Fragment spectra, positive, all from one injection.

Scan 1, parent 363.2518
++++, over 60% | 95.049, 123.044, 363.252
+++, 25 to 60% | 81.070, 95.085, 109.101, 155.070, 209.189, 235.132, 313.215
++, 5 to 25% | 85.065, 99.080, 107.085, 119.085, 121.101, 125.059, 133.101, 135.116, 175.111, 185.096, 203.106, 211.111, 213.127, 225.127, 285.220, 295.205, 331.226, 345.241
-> Composition C22H35O4+; not identified further. Likely class: Prenol lipids. Estimated probability 1.00. Retention 351 s.
Peak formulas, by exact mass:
  81.070 C6H9+
  85.065 C5H9O+
  95.049 C6H7O+
  95.085 C7H11+
  99.080 C6H11O+
  107.085 C8H11+
  109.101 C8H13+
  119.085 C9H11+
  121.101 C9H13+
  123.044 C7H7O2+
  125.059 C7H9O2+
  133.101 C10H13+
  135.116 C10H15+
  155.070 C8H11O3+
  175.111 C12H15O+ (C10H20O3 lost)
  185.096 C13H13O+ (C9H22O3 lost)
  203.106 C13H15O2+ (C9H20O2 lost)
  209.189 C14H25O+ (C8H10O3 lost)
  235.132 C14H19O3+ (C8H16O lost)
  285.220 C20H29O+ (C2H6O3 lost)
  295.205 C21H27O+ (CH8O3 lost)
  313.215 C21H29O2+ (CH6O2 lost)
  331.226 C21H31O3+ (CH4O lost)
  345.241 C22H33O3+ (H2O lost)
  363.252 C22H35O4+ precursor

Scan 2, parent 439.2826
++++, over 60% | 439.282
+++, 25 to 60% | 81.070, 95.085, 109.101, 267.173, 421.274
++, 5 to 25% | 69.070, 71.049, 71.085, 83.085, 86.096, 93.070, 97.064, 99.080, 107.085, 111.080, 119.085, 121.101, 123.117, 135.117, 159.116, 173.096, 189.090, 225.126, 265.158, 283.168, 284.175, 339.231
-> Formula only (level 4): ion C28H39O4+; adduct uncertain. Retention 338 s.
Peak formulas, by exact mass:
  69.070 C5H9+
  71.049 C4H7O+
  71.085 C5H11+
  81.070 C6H9+
  83.085 C6H11+
  93.070 C7H9+
  95.085 C7H11+
  97.064 C6H9O+
  99.080 C6H11O+
  107.085 C8H11+
  109.101 C8H13+
  111.080 C7H11O+
  119.085 C9H11+
  121.101 C9H13+
  123.117 C9H15+
  135.117 C10H15+
  159.116 C12H15+
  173.096 C12H13O+
  189.090 C12H13O2+
  225.126 C16H17O+
  265.158 C19H21O+ (C9H18O3 lost)
  267.173 C19H23O+ (C9H16O3 lost)
  283.168 C19H23O2+ (C9H16O2 lost)
  339.231 C23H31O2+ (C5H8O2 lost)
  421.274 C28H37O3+ (H2O lost)
  439.282 C28H39O4+ precursor

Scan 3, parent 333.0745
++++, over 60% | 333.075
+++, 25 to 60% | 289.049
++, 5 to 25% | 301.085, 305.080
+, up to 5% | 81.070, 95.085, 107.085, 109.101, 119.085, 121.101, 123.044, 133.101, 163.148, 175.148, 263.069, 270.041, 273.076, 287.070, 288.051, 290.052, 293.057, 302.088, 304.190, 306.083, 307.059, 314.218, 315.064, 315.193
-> Composition C20H13O5+; not identified further. Estimated probability 0.95. Retention 336 s.
Peak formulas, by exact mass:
  263.069 C17H11O3+ (C3H2O2 lost)
  287.070 C19H11O3+ (CH2O2 lost)
  305.080 C19H13O4+ (CO lost)
  307.059 C18H11O5+ (C2H2 lost)
  315.064 C20H11O4+ (H2O lost)
  333.075 C20H13O5+ precursor

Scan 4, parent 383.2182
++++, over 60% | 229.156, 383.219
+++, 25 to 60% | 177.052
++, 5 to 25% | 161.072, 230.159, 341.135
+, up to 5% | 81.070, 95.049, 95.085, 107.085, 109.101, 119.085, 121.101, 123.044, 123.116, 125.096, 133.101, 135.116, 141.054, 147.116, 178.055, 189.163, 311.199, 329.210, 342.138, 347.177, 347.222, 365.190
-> Ion C22H32NaO4+, likely [M+Na]+ of C22H32O4; structure open. Estimated probability 0.98. Retention 343 s.
Peak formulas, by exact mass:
  107.085 C8H11+
  109.101 C8H13+
  121.101 C9H13+
  123.044 C7H7O2+
  141.054 C7H9O3+
  177.052 C8H10NaO3+
  189.163 C14H21+ (C8H11NaO4 lost)
  229.156 C14H22NaO+ (C8H10O3 lost)
  329.210 C21H29O3+ (CH3NaO lost)
  383.219 C22H32NaO4+ precursor

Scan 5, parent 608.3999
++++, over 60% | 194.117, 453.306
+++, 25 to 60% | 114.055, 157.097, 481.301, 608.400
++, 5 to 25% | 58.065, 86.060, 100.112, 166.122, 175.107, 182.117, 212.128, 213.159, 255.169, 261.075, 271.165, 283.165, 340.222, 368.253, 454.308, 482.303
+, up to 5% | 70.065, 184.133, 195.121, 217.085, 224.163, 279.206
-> Ion C31H54N5O7+, likely [M+H]+ of C31H53N5O7; structure open. Likely class: Peptidomimetics. Estimated probability 1.00. Retention 347 s.
Ranked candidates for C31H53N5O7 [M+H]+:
  CCC(C)C1NC(=O)C2CCCN2C(=O)C(C(C)CC)OC(=O)CCNC(=O)C(C)N(C)C(=O)C(C(C)CC)N(C)C1=O: 0.07
  CCC(C)C1N=C(O)C2CCCN2C(=O)C(CC(C)C)OC(=O)CCN=C(O)C(C)N(C)C(=O)C(C(C)CC)N(C)C1=O: 0.06
  not listed: 0.87
Peak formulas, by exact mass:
  58.065 C3H8N+
  70.065 C4H8N+
  86.060 C4H8NO+
  100.112 C6H14N+
  114.055 C5H8NO2+
  157.097 C7H13N2O2+
  166.122 C10H16NO+
  175.107 C7H15N2O3+
  182.117 C10H16NO2+
  194.117 C11H16NO2+
  212.128 C11H18NO3+
  213.159 C11H21N2O2+
  217.085 C13H13O3+
  255.169 C13H23N2O3+
  261.075 C14H13O5+
  271.165 C13H23N2O4+
  279.206 C16H27N2O2+
  283.165 C14H23N2O4+
  340.222 C17H30N3O4+
  368.253 C19H34N3O4+
  453.306 C23H41N4O5+ (C8H13NO2 lost)
  481.301 C24H41N4O6+ (C7H13NO lost)
  608.400 C31H54N5O7+ precursor

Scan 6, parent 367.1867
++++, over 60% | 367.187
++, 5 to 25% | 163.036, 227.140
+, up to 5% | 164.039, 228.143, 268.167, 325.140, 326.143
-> Ion C21H28NaO4+, likely [M+Na]+ of C21H28O4; structure open. Estimated probability 0.90. Retention 341 s.
Ranked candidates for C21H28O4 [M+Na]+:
  CC1CC(=O)C2=C(O1)OC1(C)CCC3C(C)(C)C=CC(=O)C3(C)C1C2: 0.16
  CC1CC2=C(CC3C(C)(CCC4C(C)(C)C=CC(=O)C43C)O2)C(=O)O1: 0.09
  CC(C=O)=CCCC(C)C1=CCC2(C)OC3=C(CC12)C(=O)CCC3O: 0.05
  not listed: 0.70
Peak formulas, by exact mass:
  163.036 C7H8NaO3+
  227.140 C14H20NaO+ (C7H8O3 lost)
  325.140 C18H22NaO4+ (C3H6 lost)
  367.187 C21H28NaO4+ precursor

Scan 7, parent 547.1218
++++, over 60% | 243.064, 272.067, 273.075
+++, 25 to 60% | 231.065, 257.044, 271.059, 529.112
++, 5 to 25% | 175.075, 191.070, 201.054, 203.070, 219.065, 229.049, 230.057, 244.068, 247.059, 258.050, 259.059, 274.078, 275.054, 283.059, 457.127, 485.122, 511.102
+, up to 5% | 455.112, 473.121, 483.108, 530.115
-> Composition C29H23O11+; not identified further. Estimated probability 1.00. Retention 341 s.
Peak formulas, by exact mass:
  175.075 C11H11O2+
  191.070 C11H11O3+
  201.054 C12H9O3+
  203.070 C12H11O3+
  219.065 C12H11O4+
  229.049 C13H9O4+
  231.065 C13H11O4+
  243.064 C14H11O4+
  247.059 C13H11O5+
  257.044 C14H9O5+
  259.059 C14H11O5+
  271.059 C15H11O5+
  272.067 C15H12O5+•
  273.075 C15H13O5+
  275.054 C14H11O6+
  283.059 C16H11O5+
  455.112 C27H19O7+ (C2H4O4 lost)
  457.127 C27H21O7+ (C2H2O4 lost)
  485.122 C28H21O8+ (CH2O3 lost)
  511.102 C29H19O9+ (2 H2O lost)
  529.112 C29H21O10+ (H2O lost)

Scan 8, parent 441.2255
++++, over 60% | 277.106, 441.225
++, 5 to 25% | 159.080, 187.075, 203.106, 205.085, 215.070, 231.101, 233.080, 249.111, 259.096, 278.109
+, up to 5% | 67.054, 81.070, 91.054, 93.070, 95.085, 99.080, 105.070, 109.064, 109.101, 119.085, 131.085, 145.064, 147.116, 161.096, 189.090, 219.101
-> Composition C26H33O6+; not identified further. Estimated probability 0.97. Retention 338 s.
Peak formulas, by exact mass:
  109.101 C8H13+
  159.080 C11H11O+
  161.096 C11H13O+
  187.075 C12H11O2+
  203.106 C13H15O2+
  205.085 C12H13O3+
  215.070 C13H11O3+
  231.101 C14H15O3+
  233.080 C13H13O4+
  249.111 C14H17O4+ (C12H16O2 lost)
  259.096 C15H15O4+ (C11H18O2 lost)
  277.106 C15H17O5+ (C11H16O lost)
  441.225 C26H33O6+ precursor

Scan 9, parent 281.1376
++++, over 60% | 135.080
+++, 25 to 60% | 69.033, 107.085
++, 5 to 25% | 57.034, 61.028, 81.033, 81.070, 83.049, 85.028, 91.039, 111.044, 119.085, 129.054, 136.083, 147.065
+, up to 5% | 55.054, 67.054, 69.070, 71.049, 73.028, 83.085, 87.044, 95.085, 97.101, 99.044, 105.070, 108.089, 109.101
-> Composition C15H21O5+; not identified further. Estimated probability 1.00. Retention 347 s.
Ranked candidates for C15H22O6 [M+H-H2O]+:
  Cc1ccc(C2OC(CO)C(O)C(C(O)CO)O2)cc1C: 0.27
  Cc1ccc(C2OCC(O)C(C(O)C(O)CO)O2)cc1C: 0.09
  Cc1ccc(C2OCC(O)C(C(O)C(O)CO)O2)c(C)c1: 0.07
  not listed: 0.57
Peak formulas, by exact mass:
  57.034 C3H5O+
  61.028 C2H5O2+
  69.033 C4H5O+
  81.033 C5H5O+
  81.070 C6H9+
  83.049 C5H7O+ (C10H14O4 lost)
  85.028 C4H5O2+ (C11H16O3 lost)
  91.039 C3H7O3+ (C12H14O2 lost)
  95.085 C7H11+ (C8H10O5 lost)
  107.085 C8H11+ (C7H10O5 lost)
  111.044 C6H7O2+ (C9H14O3 lost)
  119.085 C9H11+ (C6H10O5 lost)
  129.054 C6H9O3+ (C9H12O2 lost)
  135.080 C9H11O+ (C6H10O4 lost)
  147.065 C6H11O4+ (C9H10O lost)

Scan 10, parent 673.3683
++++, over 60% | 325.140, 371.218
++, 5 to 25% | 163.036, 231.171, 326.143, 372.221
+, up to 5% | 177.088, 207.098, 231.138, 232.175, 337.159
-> Not annotated. Retention 336 s.

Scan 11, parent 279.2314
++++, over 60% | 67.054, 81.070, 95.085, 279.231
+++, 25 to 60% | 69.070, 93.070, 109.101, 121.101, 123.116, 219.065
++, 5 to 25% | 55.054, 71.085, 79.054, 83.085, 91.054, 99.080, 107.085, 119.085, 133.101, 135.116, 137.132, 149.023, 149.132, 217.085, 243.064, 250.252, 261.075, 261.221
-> Composition C18H31O2+; not identified further. Estimated probability 1.00. Retention 350 s.
Peak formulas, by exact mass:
  55.054 C4H7+
  67.054 C5H7+
  69.070 C5H9+
  71.085 C5H11+
  79.054 C6H7+
  81.070 C6H9+ (C12H22O2 lost)
  83.085 C6H11+ (C12H20O2 lost)
  91.054 C7H7+ (C11H24O2 lost)
  93.070 C7H9+ (C11H22O2 lost)
  95.085 C7H11+ (C11H20O2 lost)
  99.080 C6H11O+ (C12H20O lost)
  107.085 C8H11+ (C10H20O2 lost)
  109.101 C8H13+ (C10H18O2 lost)
  119.085 C9H11+ (C9H20O2 lost)
  121.101 C9H13+ (C9H18O2 lost)
  123.116 C9H15+ (C9H16O2 lost)
  133.101 C10H13+ (C8H18O2 lost)
  135.116 C10H15+ (C8H16O2 lost)
  137.132 C10H17+ (C8H14O2 lost)
  149.132 C11H17+ (C7H14O2 lost)
  261.221 C18H29O+ (H2O lost)
  279.231 C18H31O2+ precursor

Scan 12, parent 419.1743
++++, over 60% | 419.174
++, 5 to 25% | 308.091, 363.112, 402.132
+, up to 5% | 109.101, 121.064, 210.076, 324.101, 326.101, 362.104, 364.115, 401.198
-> Not annotated. Retention 337 s.

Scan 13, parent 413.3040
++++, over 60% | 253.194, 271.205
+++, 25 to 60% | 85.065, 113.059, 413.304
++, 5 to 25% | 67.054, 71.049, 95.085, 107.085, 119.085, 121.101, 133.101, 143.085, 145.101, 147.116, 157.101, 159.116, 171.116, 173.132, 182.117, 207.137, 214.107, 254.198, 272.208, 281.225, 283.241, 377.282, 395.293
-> Composition C27H41O3+; not identified further. Likely class: Steroids and steroid derivatives. Estimated probability 0.99. Retention 342 s.
Peak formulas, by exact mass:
  67.054 C5H7+
  71.049 C4H7O+
  85.065 C5H9O+
  95.085 C7H11+
  107.085 C8H11+
  113.059 C6H9O2+
  119.085 C9H11+
  121.101 C9H13+
  133.101 C10H13+
  143.085 C11H11+
  145.101 C11H13+
  147.116 C11H15+
  157.101 C12H13+
  159.116 C12H15+
  171.116 C13H15+
  173.132 C13H17+
  207.137 C13H19O2+
  253.194 C19H25+ (C8H16O3 lost)
  271.205 C19H27O+ (C8H14O2 lost)
  281.225 C21H29+ (C6H12O3 lost)
  283.241 C21H31+ (C6H10O3 lost)
  377.282 C27H37O+ (2 H2O lost)
  395.293 C27H39O2+ (H2O lost)
  413.304 C27H41O3+ precursor

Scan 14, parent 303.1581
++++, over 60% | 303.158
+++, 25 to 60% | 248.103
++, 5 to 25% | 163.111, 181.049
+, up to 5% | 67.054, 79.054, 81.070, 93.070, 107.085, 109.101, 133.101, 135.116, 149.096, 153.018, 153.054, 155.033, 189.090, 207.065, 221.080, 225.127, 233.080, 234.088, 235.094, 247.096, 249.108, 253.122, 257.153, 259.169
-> Composition C18H23O4+; not identified further. Estimated probability 0.99. Retention 335 s.
Peak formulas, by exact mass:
  67.054 C5H7+
  79.054 C6H7+
  81.070 C6H9+
  93.070 C7H9+
  107.085 C8H11+ (C10H12O4 lost)
  109.101 C8H13+ (C10H10O4 lost)
  133.101 C10H13+ (C8H10O4 lost)
  135.116 C10H15+ (C8H8O4 lost)
  149.096 C10H13O+ (C8H10O3 lost)
  153.018 C7H5O4+ (C11H18 lost)
  153.054 C8H9O3+ (C10H14O lost)
  155.033 C7H7O4+ (C11H16 lost)
  163.111 C11H15O+ (C7H8O3 lost)
  181.049 C9H9O4+ (C9H14 lost)
  189.090 C12H13O2+ (C6H10O2 lost)
  207.065 C11H11O4+ (C7H12 lost)
  221.080 C12H13O4+ (C6H10 lost)
  225.127 C16H17O+ (C2H6O3 lost)
  233.080 C13H13O4+ (C5H10 lost)
  234.088 C13H14O4+•
  247.096 C14H15O4+ (C4H8 lost)
  248.103 C14H16O4+•
  253.122 C17H17O2+ (CH6O2 lost)
  257.153 C17H21O2+ (CH2O2 lost)
  259.169 C17H23O2+ (CO2 lost)
  303.158 C18H23O4+ precursor

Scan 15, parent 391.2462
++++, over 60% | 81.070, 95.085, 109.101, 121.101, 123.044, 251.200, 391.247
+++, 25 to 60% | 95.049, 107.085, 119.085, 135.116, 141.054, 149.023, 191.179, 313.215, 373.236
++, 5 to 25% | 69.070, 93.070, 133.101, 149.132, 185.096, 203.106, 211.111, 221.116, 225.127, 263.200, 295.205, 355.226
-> Composition C23H35O5+; not identified further. Likely class: Prenol lipids. Estimated probability 1.00. Retention 346 s.
Peak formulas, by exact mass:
  69.070 C5H9+
  81.070 C6H9+
  93.070 C7H9+
  95.049 C6H7O+
  95.085 C7H11+
  107.085 C8H11+
  109.101 C8H13+
  119.085 C9H11+
  121.101 C9H13+
  123.044 C7H7O2+
  133.101 C10H13+
  135.116 C10H15+
  141.054 C7H9O3+
  149.023 C8H5O3+
  149.132 C11H17+
  185.096 C13H13O+
  191.179 C14H23+
  203.106 C13H15O2+ (C10H20O3 lost)
  211.111 C15H15O+ (C8H20O4 lost)
  221.116 C13H17O3+ (C10H18O2 lost)
  251.200 C16H27O2+ (C7H8O3 lost)
  263.200 C17H27O2+ (C6H8O3 lost)
  295.205 C21H27O+ (C2H8O4 lost)
  313.215 C21H29O2+ (C2H6O3 lost)
  355.226 C23H31O3+ (2 H2O lost)
  373.236 C23H33O4+ (H2O lost)
  391.247 C23H35O5+ precursor

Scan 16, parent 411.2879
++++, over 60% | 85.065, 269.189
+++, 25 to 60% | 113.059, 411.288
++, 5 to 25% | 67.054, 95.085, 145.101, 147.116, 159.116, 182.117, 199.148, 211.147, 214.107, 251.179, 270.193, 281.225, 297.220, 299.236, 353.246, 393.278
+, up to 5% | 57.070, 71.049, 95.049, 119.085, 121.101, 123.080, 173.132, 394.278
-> Composition C27H39O3+; not identified further. Likely class: Steroids and steroid derivatives. Estimated probability 1.00. Retention 345 s.
Peak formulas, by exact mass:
  57.070 C4H9+
  67.054 C5H7+
  71.049 C4H7O+
  85.065 C5H9O+
  95.049 C6H7O+
  95.085 C7H11+
  113.059 C6H9O2+
  119.085 C9H11+
  121.101 C9H13+
  123.080 C8H11O+
  145.101 C11H13+
  147.116 C11H15+
  159.116 C12H15+
  173.132 C13H17+
  199.148 C15H19+
  211.147 C16H19+
  251.179 C19H23+ (C8H16O3 lost)
  269.189 C19H25O+ (C8H14O2 lost)
  281.225 C21H29+ (C6H10O3 lost)
  297.220 C21H29O+ (C6H10O2 lost)
  299.236 C21H31O+ (C6H8O2 lost)
  353.246 C24H33O2+ (C3H6O lost)
  393.278 C27H37O2+ (H2O lost)
  411.288 C27H39O3+ precursor

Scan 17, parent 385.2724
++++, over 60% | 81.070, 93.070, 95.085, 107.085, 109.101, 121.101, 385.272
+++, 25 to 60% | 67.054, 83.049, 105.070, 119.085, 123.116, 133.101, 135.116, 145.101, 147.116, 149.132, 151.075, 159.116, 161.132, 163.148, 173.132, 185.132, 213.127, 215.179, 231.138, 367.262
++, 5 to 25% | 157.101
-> Composition C25H37O3+; not identified further. Likely class: Prenol lipids. Estimated probability 1.00. Retention 335 s.
Peak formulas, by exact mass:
  67.054 C5H7+
  81.070 C6H9+
  83.049 C5H7O+
  93.070 C7H9+
  95.085 C7H11+
  105.070 C8H9+
  107.085 C8H11+
  109.101 C8H13+
  119.085 C9H11+
  121.101 C9H13+
  123.116 C9H15+
  133.101 C10H13+
  135.116 C10H15+
  145.101 C11H13+
  147.116 C11H15+
  149.132 C11H17+
  151.075 C9H11O2+
  157.101 C12H13+
  159.116 C12H15+
  161.132 C12H17+
  163.148 C12H19+
  173.132 C13H17+
  185.132 C14H17+
  213.127 C15H17O+ (C10H20O2 lost)
  215.179 C16H23+ (C9H14O3 lost)
  231.138 C15H19O2+ (C10H18O lost)
  367.262 C25H35O2+ (H2O lost)
  385.272 C25H37O3+ precursor

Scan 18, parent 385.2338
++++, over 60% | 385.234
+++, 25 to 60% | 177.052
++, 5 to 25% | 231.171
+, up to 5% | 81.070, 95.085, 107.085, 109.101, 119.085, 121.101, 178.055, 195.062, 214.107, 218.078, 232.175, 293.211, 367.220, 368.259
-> Ion C22H34NaO4+, likely [M+Na]+ of C22H34O4; structure open. Likely class: Prenol lipids. Estimated probability 0.96. Retention 351 s.
Ranked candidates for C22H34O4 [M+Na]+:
  Bicycloalternarene 5, COC1CCC(=O)C(CC2C(C(C)=CCC=C(C)C)CCC2(C)O)=C1O: 0.07
  Tricycloalternarene 11b, COC1CCC2=C(CC3C(C(C)CCCC(C)CO)=CCC3(C)O2)C1=O: 0.05
  Tricycloalternarene 11a, COC1CCC(=O)C2=C1OC1(C)CC=C(C(C)CCCC(C)CO)C1C2: 0.03
  not listed: 0.85
Peak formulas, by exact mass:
  177.052 C8H10NaO3+
  231.171 C14H24NaO+ (C8H10O3 lost)
  385.234 C22H34NaO4+ precursor

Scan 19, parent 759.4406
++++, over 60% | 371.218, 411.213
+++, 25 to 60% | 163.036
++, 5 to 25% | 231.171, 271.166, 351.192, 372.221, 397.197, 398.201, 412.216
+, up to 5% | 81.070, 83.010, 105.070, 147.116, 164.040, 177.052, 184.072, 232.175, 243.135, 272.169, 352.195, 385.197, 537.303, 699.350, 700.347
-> No annotation. Retention 335 s.

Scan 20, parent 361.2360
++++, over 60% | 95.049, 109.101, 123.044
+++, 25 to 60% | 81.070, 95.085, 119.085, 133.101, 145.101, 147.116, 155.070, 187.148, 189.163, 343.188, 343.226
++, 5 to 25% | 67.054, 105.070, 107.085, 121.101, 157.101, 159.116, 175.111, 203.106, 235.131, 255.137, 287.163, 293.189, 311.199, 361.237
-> Composition C22H33O4+; not identified further. Likely class: Prenol lipids. Estimated probability 1.00. Retention 337 s.
Peak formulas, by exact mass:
  67.054 C5H7+
  81.070 C6H9+
  95.049 C6H7O+
  95.085 C7H11+
  105.070 C8H9+
  107.085 C8H11+
  109.101 C8H13+
  119.085 C9H11+
  121.101 C9H13+
  123.044 C7H7O2+
  133.101 C10H13+
  145.101 C11H13+
  147.116 C11H15+
  155.070 C8H11O3+
  157.101 C12H13+
  159.116 C12H15+
  175.111 C12H15O+ (C10H18O3 lost)
  187.148 C14H19+ (C8H14O4 lost)
  189.163 C14H21+ (C8H12O4 lost)
  203.106 C13H15O2+ (C9H18O2 lost)
  235.131 C14H19O3+ (C8H14O lost)
  287.163 C18H23O3+ (C4H10O lost)
  293.189 C21H25O+ (CH8O3 lost)
  311.199 C21H27O2+ (CH6O2 lost)
  343.226 C22H31O3+ (H2O lost)
  361.237 C22H33O4+ precursor

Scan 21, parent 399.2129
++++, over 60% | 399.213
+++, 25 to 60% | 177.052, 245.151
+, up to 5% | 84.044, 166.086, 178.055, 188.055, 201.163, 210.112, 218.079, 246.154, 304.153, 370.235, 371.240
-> Ion C22H32NaO5+, likely [M+Na]+ of C22H32O5; structure open. Estimated probability 0.98. Retention 341 s.
Peak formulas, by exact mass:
  177.052 C8H10NaO3+
  245.151 C14H22NaO2+ (C8H10O3 lost)
  399.213 C22H32NaO5+ precursor

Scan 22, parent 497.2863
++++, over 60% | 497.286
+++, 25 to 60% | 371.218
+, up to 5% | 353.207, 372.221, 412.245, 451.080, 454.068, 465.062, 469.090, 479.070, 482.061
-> Ion C28H42NaO6+, likely [M+Na]+ of C28H42O6; structure open. Estimated probability 0.97. Retention 343 s.
Peak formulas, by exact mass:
  371.218 C21H32NaO4+ (C7H10O2 lost)
  497.286 C28H42NaO6+ precursor

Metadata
Species: Alternaria
MS platform: Q Exactive
This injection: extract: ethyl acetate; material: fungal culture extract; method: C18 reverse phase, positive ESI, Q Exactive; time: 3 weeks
Data set: Chemical and Genetic Fungal Diversity
Repository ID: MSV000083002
